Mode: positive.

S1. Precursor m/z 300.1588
55.0534,653 [C4H7+] / 67.0175,447 [C4H3O+] / 67.0544,170 [C5H7+] / 93.0702,801 [C7H9+] / 105.0681,136 / 112.0389,999 [C5H6NO2+ (C13H16O lost)] / 117.0699,935 [C9H9+ (C9H13NO3 lost)] / 119.0858,247 [C9H11+ (C9H11NO3 lost)] / 129.0677,656 / 141.0710,220 / 142.0784,175 / 143.0823,581 / 144.0918,381 / 165.0705,473 / 167.0820,393 / 168.0923,415 [C13H12+•] / 189.0677,255 / 191.0645,331
-> Ion formula C18H22NO3+; adduct and structure open. (p = 0.98). Observed at 11.2 min.

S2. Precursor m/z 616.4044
388.3176,55 / 418.3239,71 / 433.7324,18 / 435.0722,19 / 436.3418,999 [C26H46NO4+ (C6H12O6 lost)] / 436.4135,18 / 436.8618,19 / 437.3382,25 / 454.3522,345 [C26H48NO5+ (C6H10O5 lost)] / 454.3990,16 / 454.8979,18 / 580.3919,31 / 594.8962,21 / 595.2803,86 / 598.3940,751 [C32H56NO9+ (H2O lost)] / 599.4041,36 / 602.5392,16 / 616.4120,75
-> Likely formula C32H57NO10 ([M+H]+, ion C32H58NO10+). (p = 0.94). Observed at 11.1 min.

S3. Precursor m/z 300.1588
69.0698,133 [C5H9+] / 95.0849,62 [C7H11+] / 99.0069,75 [C4H3O3+] / 100.0377,61 / 105.0689,89 [C8H9+ (C10H13NO3 lost)] / 112.0389,80 [C5H6NO2+ (C13H16O lost)] / 117.0689,57 [C9H9+ (C9H13NO3 lost)] / 119.0853,191 [C9H11+ (C9H11NO3 lost)] / 126.0192,454 [C5H4NO3+ (C13H18 lost)] / 131.0852,191 [C10H11+ (C8H11NO3 lost)] / 133.1004,144 [C10H13+ (C8H9NO3 lost)] / 136.9293,49 / 144.0922,114 [C11H12+•] / 159.1162,999 [C12H15+ (C6H7NO3 lost)] / 171.0807,50 [C12H11O+ (C6H11NO2 lost)] / 175.1484,354 [C13H19+ (C5H3NO3 lost)] / 184.1244,54 / 211.1468,68 [C16H19+ (C2H3NO3 lost)]
-> Ion formula C18H22NO3+; adduct and structure open. (p = 0.94). Observed at 11.1 min.

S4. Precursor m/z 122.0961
41.0246,194 / 51.0215,352 / 53.0367,64 / 56.0496,279 [C3H6N+ (C5H6 lost)] / 65.0384,322 [C5H5+ (C3H7N lost)] / 66.0455,70 / 67.0536,54 [C5H7+ (C3H5N lost)] / 68.0494,182 [C4H6N+ (C4H6 lost)] / 77.0388,999 [C6H5+ (C2H7N lost)] / 77.0841,13 / 78.0343,381 [C5H4N+ (C3H8 lost)] / 78.0672,14 / 79.0536,228 [C6H7+ (C2H5N lost)] / 89.0375,31 / 105.0576,106 / 106.0651,620 [C7H8N+ (CH4 lost)] / 107.0724,249 [C7H9N+•] / 122.0947,127 [precursor]
-> Likely formula C8H11N ([M+H]+, ion C8H12N+). Likely class: Pyridines and derivatives. (p = 0.94). Observed at 11.1 min.
Ranked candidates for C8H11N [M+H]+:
  25% 2,4,6-Trimethylpyridine, Cc1cc(C)nc(C)c1
  6% 2,4-Dimethylaniline, Cc1ccc(N)c(C)c1
  3% 2,6-Xylidine, Cc1cccc(C)c1N
  66% something else

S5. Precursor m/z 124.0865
42.0332,999 [C2H4N+ (C4H6N2 lost)] / 42.0672,30 / 55.9329,11 / 66.0339,17 / 67.9346,25 / 80.0571,31 / 82.9430,16 / 83.0605,671 [C4H7N2+ (C2H3N lost)] / 107.0597,73 [C6H7N2+ (NH3 lost)] / 124.0867,727 [precursor]
-> Ion formula C6H10N3+; adduct and structure open. (p = 1.00). Observed at 11.3 min.

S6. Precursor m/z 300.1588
98.0224,75 / 112.0371,71 / 119.0844,60 [C9H11+ (C9H11NO3 lost)] / 126.0181,378 [C5H4NO3+ (C13H18 lost)] / 126.0559,146 / 131.0852,173 [C10H11+ (C8H11NO3 lost)] / 133.1012,103 [C10H13+ (C8H9NO3 lost)] / 142.0499,207 [C6H8NO3+ (C12H14 lost)] / 159.1157,999 [C12H15+ (C6H7NO3 lost)] / 171.1153,82 / 175.1470,181 [C13H19+ (C5H3NO3 lost)] / 183.1181,82 / 201.1258,110 [C14H17O+ (C4H5NO2 lost)] / 225.1257,64 [C16H17O+ (C2H5NO2 lost)] / 243.1412,82 / 253.1053,62 / 282.1475,534 [C18H20NO2+ (H2O lost)] / 300.1585,327 [precursor]
-> Ion formula C18H22NO3+; adduct and structure open. (p = 0.99). Observed at 11.2 min.

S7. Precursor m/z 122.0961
40.0028,53 / 41.0374,87 / 53.0379,134 [C4H5+ (C4H7N lost)] / 56.9648,24 / 66.0335,18 [C4H4N+ (C4H8 lost)] / 77.0384,35 [C6H5+ (C2H7N lost)] / 79.0537,292 [C6H7+ (C2H5N lost)] / 80.0501,7 / 93.0573,57 [C6H7N+•] / 94.0638,39 / 106.0647,176 [C7H8N+ (CH4 lost)] / 107.0719,72 [C7H9N+•] / 108.0763,47 / 122.0962,999 [precursor]
-> Likely formula C8H11N ([M+H]+, ion C8H12N+). Likely class: Pyridines and derivatives. (p = 0.94). Observed at 11.1 min.
Ranked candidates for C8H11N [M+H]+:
  48% 2,4,6-Trimethylpyridine, Cc1cc(C)nc(C)c1
  6% 2,3,6-trimethylpyridine, Cc1ccc(C)c(C)n1
  46% something else

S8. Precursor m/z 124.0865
42.0333,999 [C2H4N+ (C4H6N2 lost)] / 42.0667,24 / 59.0599,46 [C2H7N2+ (C4H3N lost)] / 66.0328,58 [C4H4N+ (C2H6N2 lost)] / 83.0603,651 [C4H7N2+ (C2H3N lost)] / 83.0951,13 / 107.0599,148 [C6H7N2+ (NH3 lost)] / 124.0869,947 [precursor]
-> Ion formula C6H10N3+; adduct and structure open. (p = 1.00). Observed at 11.2 min.

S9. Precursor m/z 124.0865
40.9866,28 / 42.0331,999 [C2H4N+ (C4H6N2 lost)] / 42.0667,23 / 43.0286,45 / 66.0331,54 [C4H4N+ (C2H6N2 lost)] / 67.9348,25 / 83.0599,525 [C4H7N2+ (C2H3N lost)] / 83.0950,16 / 83.1107,14 / 107.0604,78 [C6H7N2+ (NH3 lost)] / 124.0868,954 [precursor]
-> Ion formula C6H10N3+; adduct and structure open. (p = 1.00). Observed at 11.3 min.

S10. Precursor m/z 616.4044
138.0912,21 / 373.3279,24 / 388.3195,26 / 418.3320,68 [C26H44NO3+ (C6H14O7 lost)] / 419.0270,13 / 419.3331,13 / 435.4327,13 / 436.3422,999 [C26H46NO4+ (C6H12O6 lost)] / 436.4512,13 / 437.3482,26 / 437.7574,13 / 454.3530,572 [C26H48NO5+ (C6H10O5 lost)] / 570.9193,13 / 580.3812,23 / 598.3942,552 [C32H56NO9+ (H2O lost)] / 598.8896,15 / 599.3997,15 / 599.4278,12
-> Likely formula C32H57NO10 ([M+H]+, ion C32H58NO10+). (p = 0.96). Observed at 11.2 min.

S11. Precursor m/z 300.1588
81.0696,165 [C6H9+] / 100.0371,114 / 126.0189,704 [C5H4NO3+ (C13H18 lost)] / 133.1020,167 / 142.0479,241 / 159.1162,999 [C12H15+ (C6H7NO3 lost)] / 160.1193,105 / 164.0683,124 / 175.1480,145 [C13H19+ (C5H3NO3 lost)] / 201.1275,244 [C14H17O+ (C4H5NO2 lost)] / 225.1243,161 / 240.1360,87 / 254.1145,81 / 257.1419,166 / 258.1100,63 / 258.1481,89 [C16H20NO2+ (C2H2O lost)] / 282.1481,456 [C18H20NO2+ (H2O lost)] / 300.1607,421 [precursor]
-> Ion formula C18H22NO3+; adduct and structure open. (p = 0.95). Observed at 11.2 min.

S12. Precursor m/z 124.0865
42.0332,999 [C2H4N+ (C4H6N2 lost)] / 42.0587,28 / 66.0334,82 [C4H4N+ (C2H6N2 lost)] / 83.0603,570 [C4H7N2+ (C2H3N lost)] / 83.0948,13 / 107.0620,16 / 124.0871,899 [precursor]
-> Ion formula C6H10N3+; adduct and structure open. (p = 0.98). Observed at 11.2 min.

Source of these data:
Organism: Aspergillus section Flavi
Acquired on: Agilent Quadrupole Time-of-Flight LC/MS
Material: agar culture plugs
Extract: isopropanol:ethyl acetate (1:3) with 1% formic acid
Medium: Czapek yeast agar (CYA)
Time: 7 days
Project: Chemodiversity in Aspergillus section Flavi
